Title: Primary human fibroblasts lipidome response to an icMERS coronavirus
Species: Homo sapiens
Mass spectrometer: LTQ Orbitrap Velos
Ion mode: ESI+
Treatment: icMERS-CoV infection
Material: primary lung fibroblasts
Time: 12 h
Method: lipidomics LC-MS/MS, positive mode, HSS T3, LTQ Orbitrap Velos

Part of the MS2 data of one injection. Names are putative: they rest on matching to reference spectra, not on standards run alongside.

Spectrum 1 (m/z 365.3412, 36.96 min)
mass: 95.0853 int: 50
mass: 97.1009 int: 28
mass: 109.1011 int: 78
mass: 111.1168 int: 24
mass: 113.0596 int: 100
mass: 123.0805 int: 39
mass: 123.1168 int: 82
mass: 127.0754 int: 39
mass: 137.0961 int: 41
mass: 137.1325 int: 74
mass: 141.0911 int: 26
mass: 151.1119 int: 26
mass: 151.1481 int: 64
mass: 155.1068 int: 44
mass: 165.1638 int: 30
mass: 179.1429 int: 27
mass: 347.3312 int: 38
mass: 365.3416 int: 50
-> The ion is C24H45O2+. Estimated probability 0.96.
Assigned peaks: 95.0853: C7H11+; 97.1009: C7H13+; 109.1011: C8H13+; 111.1168: C8H15+; 113.0596: C6H9O2+; 123.0805: C8H11O+; 123.1168: C9H15+; 127.0754: C7H11O2+; 137.0961: C9H13O+; 137.1325: C10H17+; 141.0911: C8H13O2+; 151.1119: C10H15O+; 151.1481: C11H19+; 155.1068: C9H15O2+; 165.1638: C12H21+; 179.1429: C12H19O+; 347.3312: C24H43O+ (loss of H2O); 365.3416: C24H45O2+ precursor

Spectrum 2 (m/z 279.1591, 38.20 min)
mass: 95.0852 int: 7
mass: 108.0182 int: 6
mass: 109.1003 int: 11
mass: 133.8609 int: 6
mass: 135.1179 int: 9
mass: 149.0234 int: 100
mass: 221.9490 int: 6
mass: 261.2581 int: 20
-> Likely formula C16H22O4 ([M+H]+, ion C16H23O4+). Class: Benzene and substituted derivatives. Estimated probability 0.97.
Assigned peaks: 95.0852: C7H11+; 109.1003: C8H13+; 149.0234: C8H5O3+
Ranked candidates for C16H22O4 [M+H]+: Dibutyl phthalate, CCCCOC(=O)c1ccccc1C(=O)OCCCC, p=0.30; Diisobutyl phthalate, CC(C)COC(=O)c1ccccc1C(=O)OCC(C)C, p=0.04; Octyl hydrogen phthalate, CCCCCCCCOC(=O)c1ccccc1C(=O)O, p=0.04; none of these, p=0.62

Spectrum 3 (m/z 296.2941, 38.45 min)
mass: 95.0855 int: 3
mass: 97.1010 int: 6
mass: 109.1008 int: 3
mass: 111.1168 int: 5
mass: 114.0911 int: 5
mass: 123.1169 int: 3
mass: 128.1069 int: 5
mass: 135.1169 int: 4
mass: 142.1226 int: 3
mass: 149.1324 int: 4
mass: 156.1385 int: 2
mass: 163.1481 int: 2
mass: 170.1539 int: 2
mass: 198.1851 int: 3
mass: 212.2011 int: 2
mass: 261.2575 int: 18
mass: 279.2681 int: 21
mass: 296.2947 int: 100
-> The ion is C19H38NO+. Estimated probability 1.00.
Assigned peaks: 95.0855: C7H11+; 97.1010: C7H13+; 109.1008: C8H13+; 111.1168: C8H15+; 114.0911: C6H12NO+; 123.1169: C9H15+; 128.1069: C7H14NO+; 135.1169: C10H15+; 142.1226: C8H16NO+; 149.1324: C11H17+; 156.1385: C9H18NO+; 170.1539: C10H20NO+; 198.1851: C12H24NO+ (loss of C7H14); 212.2011: C13H26NO+ (loss of C6H12); 261.2575: C19H33+ (loss of H2O + NH3); 279.2681: C19H35O+ (loss of NH3); 296.2947: C19H38NO+ precursor

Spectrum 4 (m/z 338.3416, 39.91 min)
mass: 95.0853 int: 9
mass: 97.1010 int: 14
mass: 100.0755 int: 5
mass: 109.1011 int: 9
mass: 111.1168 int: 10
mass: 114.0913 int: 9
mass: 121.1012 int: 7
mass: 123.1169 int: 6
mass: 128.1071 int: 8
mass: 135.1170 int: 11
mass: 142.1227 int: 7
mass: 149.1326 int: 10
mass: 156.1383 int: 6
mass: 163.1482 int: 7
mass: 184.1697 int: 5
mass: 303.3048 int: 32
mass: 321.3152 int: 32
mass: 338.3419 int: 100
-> Lipid FA 22:1 amide (C22H43NO, [M+H]+), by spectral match. The chain is known only by its carbons and double bonds.
Assigned peaks: 97.1010: C7H13+; 109.1011: C8H13+; 111.1168: C8H15+; 114.0913: C6H12NO+; 121.1012: C9H13+; 123.1169: C9H15+; 128.1071: C7H14NO+; 135.1170: C10H15+; 142.1227: C8H16NO+; 149.1326: C11H17+; 156.1383: C9H18NO+; 163.1482: C12H19+; 184.1697: C11H22NO+; 303.3048: C22H39+ (loss of H2O + NH3); 321.3152: C22H41O+ (loss of NH3); 338.3419: C22H44NO+ precursor

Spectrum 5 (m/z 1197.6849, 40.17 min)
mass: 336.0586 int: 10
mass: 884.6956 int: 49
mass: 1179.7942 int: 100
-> Unassigned.

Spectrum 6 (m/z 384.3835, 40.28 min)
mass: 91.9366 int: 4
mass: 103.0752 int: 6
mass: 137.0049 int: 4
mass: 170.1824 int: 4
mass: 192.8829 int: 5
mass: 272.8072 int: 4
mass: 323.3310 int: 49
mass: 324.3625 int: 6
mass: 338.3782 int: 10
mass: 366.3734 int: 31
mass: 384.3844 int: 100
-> Likely formula C24H49NO2 ([M+H]+, ion C24H50NO2+). Estimated probability 0.78.
Assigned peaks: 103.0752: C5H11O2+; 323.3310: C22H43O+ (loss of C2H7NO); 324.3625: C22H46N+ (loss of C2H4O2); 338.3782: C23H48N+ (loss of CH2O2); 366.3734: C24H48NO+ (loss of H2O); 384.3844: C24H50NO2+ precursor
Ranked candidates for C24H49NO2 [M+H]+: NAE 22:0, CCCCCCCCCCCCCCCCCCCCCC(=O)NCCO, p=0.29; none of these, p=0.71

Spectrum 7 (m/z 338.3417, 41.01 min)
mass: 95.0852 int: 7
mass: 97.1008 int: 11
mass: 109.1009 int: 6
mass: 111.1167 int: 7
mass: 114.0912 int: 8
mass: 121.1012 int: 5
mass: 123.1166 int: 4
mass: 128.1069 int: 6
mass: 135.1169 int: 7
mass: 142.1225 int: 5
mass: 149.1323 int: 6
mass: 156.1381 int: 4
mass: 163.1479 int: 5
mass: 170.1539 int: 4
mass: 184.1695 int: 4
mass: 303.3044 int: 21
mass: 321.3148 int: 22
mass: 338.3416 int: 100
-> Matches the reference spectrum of FA 22:1 amide: C22H43NO, ion [M+H]+. Class: fatty acid amide.
Assigned peaks: 97.1008: C7H13+; 109.1009: C8H13+; 111.1167: C8H15+; 114.0912: C6H12NO+; 121.1012: C9H13+; 123.1166: C9H15+; 128.1069: C7H14NO+; 135.1169: C10H15+; 142.1225: C8H16NO+; 149.1323: C11H17+; 156.1381: C9H18NO+; 163.1479: C12H19+; 170.1539: C10H20NO+; 184.1695: C11H22NO+; 303.3044: C22H39+ (loss of H2O + NH3); 321.3148: C22H41O+ (loss of NH3); 338.3416: C22H44NO+ precursor

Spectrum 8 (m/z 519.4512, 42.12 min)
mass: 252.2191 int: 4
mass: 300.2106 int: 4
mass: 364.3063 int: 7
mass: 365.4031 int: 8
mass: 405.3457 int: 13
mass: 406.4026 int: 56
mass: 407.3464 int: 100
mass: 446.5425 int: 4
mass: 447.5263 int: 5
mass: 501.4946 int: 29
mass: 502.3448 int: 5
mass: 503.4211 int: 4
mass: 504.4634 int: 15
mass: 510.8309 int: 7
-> No confident match or formula.

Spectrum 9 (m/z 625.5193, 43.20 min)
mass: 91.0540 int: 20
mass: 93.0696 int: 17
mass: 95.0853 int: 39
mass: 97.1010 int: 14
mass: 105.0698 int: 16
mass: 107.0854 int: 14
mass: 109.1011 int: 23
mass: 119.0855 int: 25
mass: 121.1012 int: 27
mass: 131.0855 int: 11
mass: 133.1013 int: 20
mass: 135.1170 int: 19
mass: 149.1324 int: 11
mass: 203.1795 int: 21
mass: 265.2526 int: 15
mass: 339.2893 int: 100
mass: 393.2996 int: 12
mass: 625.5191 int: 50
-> Likely formula C41H70O5 ([M+H-H2O]+, ion C41H69O4+). Class: Glycerolipids. Estimated probability 0.98.
Assigned peaks: 91.0540: C7H7+; 93.0696: C7H9+; 95.0853: C7H11+; 97.1010: C7H13+; 105.0698: C8H9+; 107.0854: C8H11+; 109.1011: C8H13+; 119.0855: C9H11+; 121.1012: C9H13+; 131.0855: C10H11+; 133.1013: C10H13+; 135.1170: C10H15+; 149.1324: C11H17+; 203.1795: C15H23+; 265.2526: C18H33O+; 339.2893: C21H39O3+; 393.2996: C24H41O4+; 625.5191: C41H69O4+ precursor

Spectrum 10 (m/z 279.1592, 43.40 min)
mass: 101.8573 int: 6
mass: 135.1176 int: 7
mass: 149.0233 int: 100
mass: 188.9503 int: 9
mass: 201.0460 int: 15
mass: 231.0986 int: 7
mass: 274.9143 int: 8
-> Likely formula C16H22O4 ([M+H]+, ion C16H23O4+). Estimated probability 0.97.
Assigned peaks: 135.1176: C10H15+; 149.0233: C8H5O3+
Ranked candidates for C16H22O4 [M+H]+: Dibutyl phthalate, CCCCOC(=O)c1ccccc1C(=O)OCCCC, p=0.30; Diisobutyl phthalate, CC(C)COC(=O)c1ccccc1C(=O)OCC(C)C, p=0.07; Octyl hydrogen phthalate, CCCCCCCCOC(=O)c1ccccc1C(=O)O, p=0.04; none of these, p=0.59

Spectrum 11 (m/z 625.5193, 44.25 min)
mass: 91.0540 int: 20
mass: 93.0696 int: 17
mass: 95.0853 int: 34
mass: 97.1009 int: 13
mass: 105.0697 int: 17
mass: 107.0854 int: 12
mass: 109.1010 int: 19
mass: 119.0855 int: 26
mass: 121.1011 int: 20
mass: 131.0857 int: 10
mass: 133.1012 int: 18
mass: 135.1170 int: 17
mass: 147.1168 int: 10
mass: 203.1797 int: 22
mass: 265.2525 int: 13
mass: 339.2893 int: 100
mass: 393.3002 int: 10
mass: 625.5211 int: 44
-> Likely formula C41H70O5 ([M+H-H2O]+, ion C41H69O4+). Class: Glycerolipids. Estimated probability 0.98.
Assigned peaks: 91.0540: C7H7+; 93.0696: C7H9+; 95.0853: C7H11+; 97.1009: C7H13+; 105.0697: C8H9+; 107.0854: C8H11+; 109.1010: C8H13+; 119.0855: C9H11+; 121.1011: C9H13+; 131.0857: C10H11+; 133.1012: C10H13+; 135.1170: C10H15+; 147.1168: C11H15+; 203.1797: C15H23+; 265.2525: C18H33O+; 339.2893: C21H39O3+; 393.3002: C24H41O4+; 625.5211: C41H69O4+ precursor

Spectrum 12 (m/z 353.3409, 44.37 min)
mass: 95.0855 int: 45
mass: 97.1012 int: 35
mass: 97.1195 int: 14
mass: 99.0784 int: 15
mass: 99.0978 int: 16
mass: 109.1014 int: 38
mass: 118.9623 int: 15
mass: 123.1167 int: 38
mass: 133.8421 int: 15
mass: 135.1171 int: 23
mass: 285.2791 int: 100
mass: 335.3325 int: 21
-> Likely formula C23H44O2 ([M+H]+, ion C23H45O2+). Estimated probability 0.85.
Assigned peaks: 95.0855: C7H11+; 97.1012: C7H13+; 109.1014: C8H13+; 123.1167: C9H15+; 135.1171: C10H15+; 285.2791: C18H37O2+ (loss of C5H8)

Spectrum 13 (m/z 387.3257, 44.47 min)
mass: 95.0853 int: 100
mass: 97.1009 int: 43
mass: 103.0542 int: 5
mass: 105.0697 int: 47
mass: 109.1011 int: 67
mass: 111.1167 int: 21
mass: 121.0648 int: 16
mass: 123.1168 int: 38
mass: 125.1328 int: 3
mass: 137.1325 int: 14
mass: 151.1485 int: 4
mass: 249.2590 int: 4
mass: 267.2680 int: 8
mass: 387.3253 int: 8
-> The ion is C26H43O2+. Estimated probability 0.99.
Assigned peaks: 95.0853: C7H11+; 97.1009: C7H13+; 103.0542: C8H7+; 105.0697: C8H9+; 109.1011: C8H13+; 111.1167: C8H15+; 121.0648: C8H9O+; 123.1168: C9H15+; 137.1325: C10H17+; 151.1485: C11H19+; 267.2680: C18H35O+; 387.3253: C26H43O2+ precursor

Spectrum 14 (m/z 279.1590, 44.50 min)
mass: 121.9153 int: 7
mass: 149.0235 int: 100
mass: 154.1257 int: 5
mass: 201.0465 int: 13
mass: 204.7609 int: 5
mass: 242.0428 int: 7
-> Likely formula C16H22O4 ([M+H]+, ion C16H23O4+). Class: Benzene and substituted derivatives. Estimated probability 0.96.
Assigned peaks: 149.0235: C8H5O3+
Ranked candidates for C16H22O4 [M+H]+: Diisobutyl phthalate, CC(C)COC(=O)c1ccccc1C(=O)OCC(C)C, p=0.30; Octyl hydrogen phthalate, CCCCCCCCOC(=O)c1ccccc1C(=O)O, p=0.06; Dibutyl phthalate, CCCCOC(=O)c1ccccc1C(=O)OCCCC, p=0.06; 2-Methyl butyl propyl phthalate, CCCOC(=O)c1ccccc1C(=O)OCC(C)CC, p=0.03; none of these, p=0.55

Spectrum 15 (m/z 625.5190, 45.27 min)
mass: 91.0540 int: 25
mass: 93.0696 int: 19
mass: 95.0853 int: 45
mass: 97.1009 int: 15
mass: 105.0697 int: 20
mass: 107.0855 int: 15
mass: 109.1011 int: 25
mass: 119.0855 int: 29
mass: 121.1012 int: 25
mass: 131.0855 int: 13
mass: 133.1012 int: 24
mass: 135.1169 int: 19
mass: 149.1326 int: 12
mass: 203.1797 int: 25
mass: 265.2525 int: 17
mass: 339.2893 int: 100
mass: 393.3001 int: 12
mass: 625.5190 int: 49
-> Likely formula C41H70O5 ([M+H-H2O]+, ion C41H69O4+). Class: Glycerolipids. Estimated probability 0.98.
Assigned peaks: 91.0540: C7H7+; 93.0696: C7H9+; 95.0853: C7H11+; 97.1009: C7H13+; 105.0697: C8H9+; 107.0855: C8H11+; 109.1011: C8H13+; 119.0855: C9H11+; 121.1012: C9H13+; 131.0855: C10H11+; 133.1012: C10H13+; 135.1169: C10H15+; 149.1326: C11H17+; 203.1797: C15H23+; 265.2525: C18H33O+; 339.2893: C21H39O3+; 393.3001: C24H41O4+; 625.5190: C41H69O4+ precursor

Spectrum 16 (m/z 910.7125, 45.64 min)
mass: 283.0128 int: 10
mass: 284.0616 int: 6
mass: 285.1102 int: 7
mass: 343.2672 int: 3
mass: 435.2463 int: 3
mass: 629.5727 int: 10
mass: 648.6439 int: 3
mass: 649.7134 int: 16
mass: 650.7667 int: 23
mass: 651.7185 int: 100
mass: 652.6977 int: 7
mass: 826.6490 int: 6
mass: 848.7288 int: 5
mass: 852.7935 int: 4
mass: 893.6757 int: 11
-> No annotation.

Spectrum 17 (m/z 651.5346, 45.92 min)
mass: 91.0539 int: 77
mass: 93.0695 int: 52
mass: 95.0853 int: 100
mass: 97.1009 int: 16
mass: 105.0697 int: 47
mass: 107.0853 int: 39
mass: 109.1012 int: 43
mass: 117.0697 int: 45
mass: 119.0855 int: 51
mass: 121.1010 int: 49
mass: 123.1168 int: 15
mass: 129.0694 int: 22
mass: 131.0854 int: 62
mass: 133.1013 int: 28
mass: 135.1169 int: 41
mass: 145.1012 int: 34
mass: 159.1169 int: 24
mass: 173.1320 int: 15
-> Likely formula C43H72O5 ([M+H-H2O]+, ion C43H71O4+). Class: Glycerolipids. Estimated probability 0.92.
Assigned peaks: 91.0539: C7H7+; 93.0695: C7H9+; 95.0853: C7H11+; 97.1009: C7H13+; 105.0697: C8H9+; 107.0853: C8H11+; 109.1012: C8H13+; 117.0697: C9H9+; 119.0855: C9H11+; 121.1010: C9H13+; 123.1168: C9H15+; 129.0694: C10H9+; 131.0854: C10H11+; 133.1013: C10H13+; 135.1169: C10H15+; 145.1012: C11H13+; 159.1169: C12H15+; 173.1320: C13H17+

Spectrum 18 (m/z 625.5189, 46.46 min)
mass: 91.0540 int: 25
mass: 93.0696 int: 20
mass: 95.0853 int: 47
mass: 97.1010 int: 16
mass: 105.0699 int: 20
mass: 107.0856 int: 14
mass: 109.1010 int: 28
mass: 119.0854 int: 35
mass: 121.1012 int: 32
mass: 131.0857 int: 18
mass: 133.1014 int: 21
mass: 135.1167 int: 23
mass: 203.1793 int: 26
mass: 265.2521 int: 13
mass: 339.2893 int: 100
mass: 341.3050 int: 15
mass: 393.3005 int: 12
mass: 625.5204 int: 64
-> Likely formula C41H70O5 ([M+H-H2O]+, ion C41H69O4+). Estimated probability 0.98.
Assigned peaks: 91.0540: C7H7+; 93.0696: C7H9+; 95.0853: C7H11+; 97.1010: C7H13+; 105.0699: C8H9+; 107.0856: C8H11+; 109.1010: C8H13+; 119.0854: C9H11+; 121.1012: C9H13+; 131.0857: C10H11+; 133.1014: C10H13+; 135.1167: C10H15+; 203.1793: C15H23+; 265.2521: C18H33O+; 339.2893: C21H39O3+; 341.3050: C21H41O3+; 393.3005: C24H41O4+; 625.5204: C41H69O4+ precursor

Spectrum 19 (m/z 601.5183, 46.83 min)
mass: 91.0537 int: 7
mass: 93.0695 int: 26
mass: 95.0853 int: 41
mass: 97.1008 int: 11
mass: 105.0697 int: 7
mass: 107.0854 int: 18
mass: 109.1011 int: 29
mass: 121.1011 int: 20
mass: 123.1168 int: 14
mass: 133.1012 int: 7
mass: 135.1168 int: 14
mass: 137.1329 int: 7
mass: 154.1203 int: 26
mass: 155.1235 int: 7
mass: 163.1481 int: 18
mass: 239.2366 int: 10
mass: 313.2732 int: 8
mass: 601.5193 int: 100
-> Likely formula C39H70O5 ([M+H-H2O]+, ion C39H69O4+). Class: Glycerolipids. Estimated probability 0.95.
Assigned peaks: 91.0537: C7H7+; 93.0695: C7H9+; 95.0853: C7H11+; 97.1008: C7H13+; 105.0697: C8H9+; 107.0854: C8H11+; 109.1011: C8H13+; 121.1011: C9H13+; 123.1168: C9H15+; 133.1012: C10H13+; 135.1168: C10H15+; 137.1329: C10H17+; 163.1481: C12H19+; 239.2366: C16H31O+; 313.2732: C19H37O3+; 601.5193: C39H69O4+ precursor

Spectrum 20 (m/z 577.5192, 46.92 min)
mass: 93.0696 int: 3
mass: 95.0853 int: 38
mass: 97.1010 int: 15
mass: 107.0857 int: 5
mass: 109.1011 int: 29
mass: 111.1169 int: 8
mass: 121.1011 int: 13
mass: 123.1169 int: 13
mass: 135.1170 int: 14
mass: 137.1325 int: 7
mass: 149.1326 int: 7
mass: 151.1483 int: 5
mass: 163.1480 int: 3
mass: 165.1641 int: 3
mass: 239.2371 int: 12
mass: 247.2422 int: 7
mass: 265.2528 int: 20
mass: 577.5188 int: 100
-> The ion is C37H69O4+. Estimated probability 1.00.
Assigned peaks: 93.0696: C7H9+; 95.0853: C7H11+; 97.1010: C7H13+; 107.0857: C8H11+; 109.1011: C8H13+; 111.1169: C8H15+; 121.1011: C9H13+; 123.1169: C9H15+; 135.1170: C10H15+; 137.1325: C10H17+; 149.1326: C11H17+; 151.1483: C11H19+; 163.1480: C12H19+; 165.1641: C12H21+; 239.2371: C16H31O+; 247.2422: C18H31+; 265.2528: C18H33O+; 577.5188: C37H69O4+ precursor

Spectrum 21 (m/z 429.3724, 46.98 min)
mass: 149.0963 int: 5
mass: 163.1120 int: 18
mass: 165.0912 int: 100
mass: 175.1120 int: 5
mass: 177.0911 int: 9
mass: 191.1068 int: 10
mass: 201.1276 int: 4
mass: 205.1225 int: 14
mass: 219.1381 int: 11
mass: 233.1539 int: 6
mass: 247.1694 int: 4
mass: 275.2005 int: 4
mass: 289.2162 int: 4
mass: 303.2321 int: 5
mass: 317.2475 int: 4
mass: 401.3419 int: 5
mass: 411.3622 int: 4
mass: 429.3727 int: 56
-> The ion is C29H49O2+. Class: Prenol lipids. Estimated probability 0.98.
Assigned peaks: 149.0963: C10H13O+; 163.1120: C11H15O+; 165.0912: C10H13O2+; 175.1120: C12H15O+; 177.0911: C11H13O2+; 191.1068: C12H15O2+; 205.1225: C13H17O2+; 219.1381: C14H19O2+; 233.1539: C15H21O2+; 275.2005: C18H27O2+; 289.2162: C19H29O2+; 303.2321: C20H31O2+; 401.3419: C27H45O2+ (loss of C2H4); 411.3622: C29H47O+ (loss of H2O); 429.3727: C29H49O2+ precursor

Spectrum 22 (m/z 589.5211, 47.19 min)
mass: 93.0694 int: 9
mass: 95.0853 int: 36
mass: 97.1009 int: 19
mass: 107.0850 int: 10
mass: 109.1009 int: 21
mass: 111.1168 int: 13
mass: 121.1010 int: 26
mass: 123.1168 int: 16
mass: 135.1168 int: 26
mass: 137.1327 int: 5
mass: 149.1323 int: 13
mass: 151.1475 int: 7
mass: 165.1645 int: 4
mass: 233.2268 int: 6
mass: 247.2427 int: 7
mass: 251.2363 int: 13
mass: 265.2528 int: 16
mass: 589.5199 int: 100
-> Likely formula C38H70O5 ([M+H-H2O]+, ion C38H69O4+). Class: Glycerolipids. Estimated probability 0.92.
Assigned peaks: 93.0694: C7H9+; 95.0853: C7H11+; 97.1009: C7H13+; 107.0850: C8H11+; 109.1009: C8H13+; 111.1168: C8H15+; 121.1010: C9H13+; 123.1168: C9H15+; 135.1168: C10H15+; 137.1327: C10H17+; 149.1323: C11H17+; 151.1475: C11H19+; 165.1645: C12H21+; 233.2268: C17H29+; 247.2427: C18H31+; 251.2363: C17H31O+; 265.2528: C18H33O+; 589.5199: C38H69O4+ precursor

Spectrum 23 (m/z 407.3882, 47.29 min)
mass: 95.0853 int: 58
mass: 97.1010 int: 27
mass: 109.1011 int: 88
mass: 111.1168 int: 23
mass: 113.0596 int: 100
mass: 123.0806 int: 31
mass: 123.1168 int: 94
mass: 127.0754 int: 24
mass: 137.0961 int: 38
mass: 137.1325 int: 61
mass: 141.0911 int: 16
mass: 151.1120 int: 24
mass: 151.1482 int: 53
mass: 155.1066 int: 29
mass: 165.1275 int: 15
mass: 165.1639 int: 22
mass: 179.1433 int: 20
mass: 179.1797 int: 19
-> The ion is C27H51O2+. Estimated probability 0.94.
Assigned peaks: 95.0853: C7H11+; 97.1010: C7H13+; 109.1011: C8H13+; 111.1168: C8H15+; 113.0596: C6H9O2+; 123.0806: C8H11O+; 123.1168: C9H15+; 127.0754: C7H11O2+; 137.0961: C9H13O+; 137.1325: C10H17+; 141.0911: C8H13O2+; 151.1120: C10H15O+; 151.1482: C11H19+; 155.1066: C9H15O2+; 165.1275: C11H17O+; 165.1639: C12H21+; 179.1433: C12H19O+; 179.1797: C13H23+

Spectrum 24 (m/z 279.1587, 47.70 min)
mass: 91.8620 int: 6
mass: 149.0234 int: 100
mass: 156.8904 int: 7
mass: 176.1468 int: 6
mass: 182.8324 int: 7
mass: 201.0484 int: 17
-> Likely formula C16H22O4 ([M+H]+, ion C16H23O4+). Class: Benzene and substituted derivatives. Estimated probability 0.92.
Assigned peaks: 149.0234: C8H5O3+
Ranked candidates for C16H22O4 [M+H]+: Diisobutyl phthalate, CC(C)COC(=O)c1ccccc1C(=O)OCC(C)C, p=0.30; Octyl hydrogen phthalate, CCCCCCCCOC(=O)c1ccccc1C(=O)O, p=0.06; Dibutyl phthalate, CCCCOC(=O)c1ccccc1C(=O)OCCCC, p=0.05; none of these, p=0.59

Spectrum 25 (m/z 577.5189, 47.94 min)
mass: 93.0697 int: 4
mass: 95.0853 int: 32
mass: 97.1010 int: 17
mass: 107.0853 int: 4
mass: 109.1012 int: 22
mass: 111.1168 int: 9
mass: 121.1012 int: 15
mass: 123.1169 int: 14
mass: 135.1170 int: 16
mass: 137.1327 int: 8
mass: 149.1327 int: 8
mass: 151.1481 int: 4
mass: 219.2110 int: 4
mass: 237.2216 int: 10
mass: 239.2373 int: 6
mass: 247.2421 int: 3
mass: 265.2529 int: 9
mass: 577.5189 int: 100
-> The ion is C37H69O4+. Estimated probability 1.00.
Assigned peaks: 93.0697: C7H9+; 95.0853: C7H11+; 97.1010: C7H13+; 107.0853: C8H11+; 109.1012: C8H13+; 111.1168: C8H15+; 121.1012: C9H13+; 123.1169: C9H15+; 135.1170: C10H15+; 137.1327: C10H17+; 149.1327: C11H17+; 151.1481: C11H19+; 219.2110: C16H27+; 237.2216: C16H29O+; 239.2373: C16H31O+; 247.2421: C18H31+; 265.2529: C18H33O+; 577.5189: C37H69O4+ precursor

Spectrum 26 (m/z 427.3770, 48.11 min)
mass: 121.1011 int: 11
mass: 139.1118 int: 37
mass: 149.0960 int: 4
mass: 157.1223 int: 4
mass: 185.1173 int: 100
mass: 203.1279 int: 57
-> Likely formula C26H50O4 ([M+H]+, ion C26H51O4+). Class: Fatty Acyls. Estimated probability 0.96.
Assigned peaks: 121.1011: C9H13+; 139.1118: C9H15O+; 185.1173: C10H17O3+; 203.1279: C10H19O4+
Ranked candidates for C26H50O4 [M+H]+: bis (2ethylhexyl) sebacate, CCCCC(CC)COC(=O)CCCCCCCCC(=O)OCC(CC)CCCC, p=0.23; Dioctyl sebacate, CCCCCCCCOC(=O)CCCCCCCCC(=O)OCCCCCCCC, p=0.09; 10-O-(2-ethylhexyl) 1-O-octyl decanedioate, CCCCCCCCOC(=O)CCCCCCCCC(=O)OCC(CC)CCCC, p=0.05; bis(6-methylheptyl) decanedioate, CC(C)CCCCCOC(=O)CCCCCCCCC(=O)OCCCCCC(C)C, p=0.04; none of these, p=0.59

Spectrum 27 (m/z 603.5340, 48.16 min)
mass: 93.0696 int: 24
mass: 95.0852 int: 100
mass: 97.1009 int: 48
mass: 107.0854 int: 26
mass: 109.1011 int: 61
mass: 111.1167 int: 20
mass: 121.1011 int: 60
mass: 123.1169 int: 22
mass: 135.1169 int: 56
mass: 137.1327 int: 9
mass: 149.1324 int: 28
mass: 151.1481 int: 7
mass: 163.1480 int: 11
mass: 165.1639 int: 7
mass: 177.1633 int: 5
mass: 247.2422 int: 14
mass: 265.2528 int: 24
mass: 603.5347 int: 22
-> Likely formula C39H72O5 ([M+H-H2O]+, ion C39H71O4+). Estimated probability 0.96.
Assigned peaks: 93.0696: C7H9+; 95.0852: C7H11+; 97.1009: C7H13+; 107.0854: C8H11+; 109.1011: C8H13+; 111.1167: C8H15+; 121.1011: C9H13+; 123.1169: C9H15+; 135.1169: C10H15+; 137.1327: C10H17+; 149.1324: C11H17+; 151.1481: C11H19+; 163.1480: C12H19+; 165.1639: C12H21+; 177.1633: C13H21+; 247.2422: C18H31+; 265.2528: C18H33O+; 603.5347: C39H71O4+ precursor

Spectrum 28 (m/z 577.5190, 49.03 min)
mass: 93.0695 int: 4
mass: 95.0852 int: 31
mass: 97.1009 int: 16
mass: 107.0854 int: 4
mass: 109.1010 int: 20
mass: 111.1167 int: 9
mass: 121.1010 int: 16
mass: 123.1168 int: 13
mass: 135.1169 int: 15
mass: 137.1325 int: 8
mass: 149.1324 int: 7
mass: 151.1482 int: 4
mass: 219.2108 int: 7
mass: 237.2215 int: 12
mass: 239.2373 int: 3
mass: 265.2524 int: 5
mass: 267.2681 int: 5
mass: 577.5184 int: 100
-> The ion is C37H69O4+. Class: Glycerolipids. Estimated probability 1.00.
Assigned peaks: 93.0695: C7H9+; 95.0852: C7H11+; 97.1009: C7H13+; 107.0854: C8H11+; 109.1010: C8H13+; 111.1167: C8H15+; 121.1010: C9H13+; 123.1168: C9H15+; 135.1169: C10H15+; 137.1325: C10H17+; 149.1324: C11H17+; 151.1482: C11H19+; 219.2108: C16H27+; 237.2215: C16H29O+; 239.2373: C16H31O+; 265.2524: C18H33O+; 267.2681: C18H35O+; 577.5184: C37H69O4+ precursor

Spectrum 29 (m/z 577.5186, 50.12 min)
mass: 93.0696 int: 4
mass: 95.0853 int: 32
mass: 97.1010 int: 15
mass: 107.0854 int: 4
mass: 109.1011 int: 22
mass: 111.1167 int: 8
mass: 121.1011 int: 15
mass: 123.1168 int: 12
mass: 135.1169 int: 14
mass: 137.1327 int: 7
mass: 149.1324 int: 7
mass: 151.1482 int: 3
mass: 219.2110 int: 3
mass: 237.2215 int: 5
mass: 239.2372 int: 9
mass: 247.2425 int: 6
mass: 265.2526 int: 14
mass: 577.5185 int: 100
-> The ion is C37H69O4+. Class: Glycerolipids. Estimated probability 1.00.
Assigned peaks: 93.0696: C7H9+; 95.0853: C7H11+; 97.1010: C7H13+; 107.0854: C8H11+; 109.1011: C8H13+; 111.1167: C8H15+; 121.1011: C9H13+; 123.1168: C9H15+; 135.1169: C10H15+; 137.1327: C10H17+; 149.1324: C11H17+; 151.1482: C11H19+; 219.2110: C16H27+; 237.2215: C16H29O+; 239.2372: C16H31O+; 247.2425: C18H31+; 265.2526: C18H33O+; 577.5185: C37H69O4+ precursor
